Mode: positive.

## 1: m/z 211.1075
150.091: 1.000 [C9H12NO+ (loss of CH3NO2)]
176.071: 0.233 [C10H10NO2+ (loss of H2O + NH3)]
168.101: 0.195 [C9H14NO2+ (loss of HNCO)]
194.081: 0.122 [C10H12NO3+ (loss of NH3)]
193.098: 0.103 [C10H13N2O2+ (loss of H2O)]
187.918: 0.099
211.110: 0.074 [precursor]
106.065: 0.069 [C7H8N+]
84.959: 0.068
117.860: 0.052
ID: Likely formula C10H14N2O3 ([M+H]+, ion C10H15N2O3+). Eluted at 107 s.
Structure candidates for C10H14N2O3 [M+H]+, most likely first: NC(=O)c1ccn(CCCCC(=O)O)c1 (in silico) (0.10) | something else (0.90)

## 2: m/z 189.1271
189.127: 1.000 [precursor]
171.116: 0.224 [C13H15+ (loss of H2O)]
133.101: 0.201 [C10H13+ (loss of C3H4O)]
91.054: 0.109 [C7H7+ (loss of C6H10O)]
79.054: 0.102 [C6H7+]
105.069: 0.099 [C8H9+ (loss of C5H8O)]
161.096: 0.099 [C11H13O+ (loss of C2H4)]
147.116: 0.096 [C11H15+ (loss of C2H2O)]
119.086: 0.094 [C9H11+ (loss of C4H6O)]
107.085: 0.085 [C8H11+ (loss of C5H6O)]
ID: Composition C13H17O+; not identified further. Eluted at 251 s.

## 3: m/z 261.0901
243.080: 1.000 [C10H15N2O3S+ (loss of H2O)]
86.097: 0.415 [C5H12N+]
130.086: 0.254 [C6H12NO2+]
84.081: 0.225 [C5H10N+]
144.102: 0.200 [C7H14NO2+]
112.075: 0.105 [C6H10NO+]
215.085: 0.093 [C9H15N2O2S+ (loss of CH2O2)]
261.089: 0.091 [precursor]
153.102: 0.080 [C8H13N2O+]
129.102: 0.069 [C6H13N2O+]
ID: Likely formula C10H16N2O4S ([M+H]+, ion C10H17N2O4S+). Eluted at 28 s.
Structure candidates for C10H16N2O4S [M+H]+, most likely first: Biotin sulfoxide, O=C(O)CCCCC1C2NC(=O)NC2C[S+]1[O-] (0.50) | O=C(O)CCCCC1SC(O)C2NC(=O)NC12 (0.04) | O=C(O)CCCCC1SCC2(O)NC(=O)NC12 (0.03) | O=C(O)CSCC(=O)NC1CCCCNC1=O (0.03) | something else (0.40)

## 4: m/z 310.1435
144.081: 1.000 [C10H10N+]
264.138: 0.389 [C18H18NO+ (loss of CH2O2)]
310.143: 0.268 [precursor]
81.070: 0.065 [C6H9+]
95.085: 0.043 [C7H11+]
130.065: 0.041 [C9H8N+]
145.084: 0.040
157.101: 0.036
123.042: 0.035
273.185: 0.034
ID: Likely formula C19H19NO3 ([M+H]+, ion C19H20NO3+). Eluted at 281 s.

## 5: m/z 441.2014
177.054: 1.000 [C10H9O3+]
265.154: 0.280 [C14H21N2O3+]
145.028: 0.213 [C9H5O2+]
387.123: 0.144
388.128: 0.093
404.316: 0.060
402.902: 0.059
385.025: 0.058
248.293: 0.051
147.044: 0.050 [C9H7O2+]
ID: Likely formula C24H28N2O6 ([M+H]+, ion C24H29N2O6+). Eluted at 226 s.
Structure candidates for C24H28N2O6 [M+H]+, most likely first: Diferuloyl putrescine, COc1cc(C=CC(=O)NCCCCNC(=O)C=Cc2ccc(O)c(OC)c2)ccc1O (0.30) | COc1cc(C=CC(=O)N(CCCCN)C(=O)C=Cc2ccc(O)c(OC)c2)ccc1O (0.03) | COc1cc(C=CC(=O)NCCC(O)CCNC(=O)C=Cc2ccc(O)cc2)ccc1O (0.03) | something else (0.64)

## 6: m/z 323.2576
123.117: 1.000 [C9H15+]
69.070: 0.446 [C5H9+]
139.111: 0.418 [C9H15O+]
81.070: 0.356 [C6H9+]
97.101: 0.307 [C7H13+]
95.085: 0.306 [C7H11+]
157.122: 0.258
111.117: 0.231 [C8H15+]
121.101: 0.230 [C9H13+]
305.247: 0.201 [C20H33O2+ (loss of H2O)]
ID: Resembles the [M+H-H2O]+ spectrum of FA 18:1 (m/z 265.2526); the precursor differs by +C2H2O2. That gives C20H35O3+. The scaffold is a hypothesis. Eluted at 267 s.

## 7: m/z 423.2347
423.236: 1.000 [precursor]
251.125: 0.203 [C12H20NaO4+]
195.099: 0.141 [C9H16NaO3+]
127.934: 0.068
289.164: 0.067 [C14H25O6+]
359.276: 0.066
75.952: 0.053
ID: Composition C21H36NaO7+; not identified further. Eluted at 321 s.

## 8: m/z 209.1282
209.129: 1.000 [precursor]
96.045: 0.130 [C5H6NO+]
147.092: 0.101 [C9H11N2+ (loss of C2H6O2)]
203.938: 0.096
149.060: 0.089 [C9H9O2+ (loss of C2H8N2)]
191.143: 0.074
109.076: 0.053 [C6H9N2+]
186.965: 0.049
149.096: 0.048 [C10H13O+ (loss of CH4N2O)]
83.049: 0.044 [C5H7O+]
ID: Composition C11H17N2O2+; not identified further. Eluted at 66 s.

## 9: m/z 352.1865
112.076: 1.000 [C6H10NO+]
129.102: 0.222 [C6H13N2O+]
171.112: 0.205 [C8H15N2O2+]
70.066: 0.172 [C4H8N+]
352.186: 0.112 [precursor]
153.102: 0.051 [C8H13N2O+]
334.176: 0.044 [C17H24N3O4+ (loss of H2O)]
335.159: 0.041 [C17H23N2O5+ (loss of NH3)]
225.150: 0.039
312.015: 0.034
ID: Best ion formula, uncertain: C17H26N3O5+. Eluted at 33 s.

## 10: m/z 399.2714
399.272: 1.000 [precursor]
381.261: 0.114 [C20H38NaO5+ (loss of H2O)]
197.115: 0.059 [C9H18NaO3+]
327.751: 0.025
231.247: 0.024
ID: Composition C20H40NaO6+; not identified further. Eluted at 194 s.

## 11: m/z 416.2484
103.039: 1.000 [C4H7O3+]
89.060: 0.519 [C4H9O2+]
133.086: 0.344 [C6H13O3+]
87.044: 0.138 [C4H7O2+]
147.065: 0.121 [C6H11O4+]
59.050: 0.093 [C3H7O+]
207.125: 0.064
235.118: 0.057
243.746: 0.054
105.947: 0.054
ID: Likely formula C17H34O10 ([M+NH4]+, ion C17H38NO10+). Eluted at 164 s.
Structure candidates for C17H34O10 [M+NH4]+, most likely first: COC(=O)COCCOCCOCCOCCOCCOCCOCCO (0.37) | O=C(O)CCOCCOCCOCCOCCOCCOCCOCCO (0.07) | something else (0.56)

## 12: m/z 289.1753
144.102: 1.000 [C7H14NO2+]
126.091: 0.417 [C7H12NO+]
154.086: 0.369 [C8H12NO2+]
289.176: 0.299 [precursor]
98.096: 0.111 [C6H12N+]
101.060: 0.105 [C5H9O2+]
100.076: 0.041 [C5H10NO+]
142.086: 0.030
130.086: 0.030
84.081: 0.028
ID: Likely formula C13H24N2O5 ([M+H]+, ion C13H25N2O5+). Likely class: Carboxylic acids and derivatives. Eluted at 30 s.

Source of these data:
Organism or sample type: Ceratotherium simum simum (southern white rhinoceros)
Mass spectrometer: Q Exactive
Preparation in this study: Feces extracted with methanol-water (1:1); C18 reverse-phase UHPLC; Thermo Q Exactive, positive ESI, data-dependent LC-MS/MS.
Sample: setting: zoo; method: C18 reverse phase, positive ESI, Q Exactive; latitude and longitude as deposited: 32.88 N, 117.23 W; health: healthy; extract: methanol-water (1:1); material: feces; sex: female
Project: SD Zoo - Rhino fecal samples 2019
Accession: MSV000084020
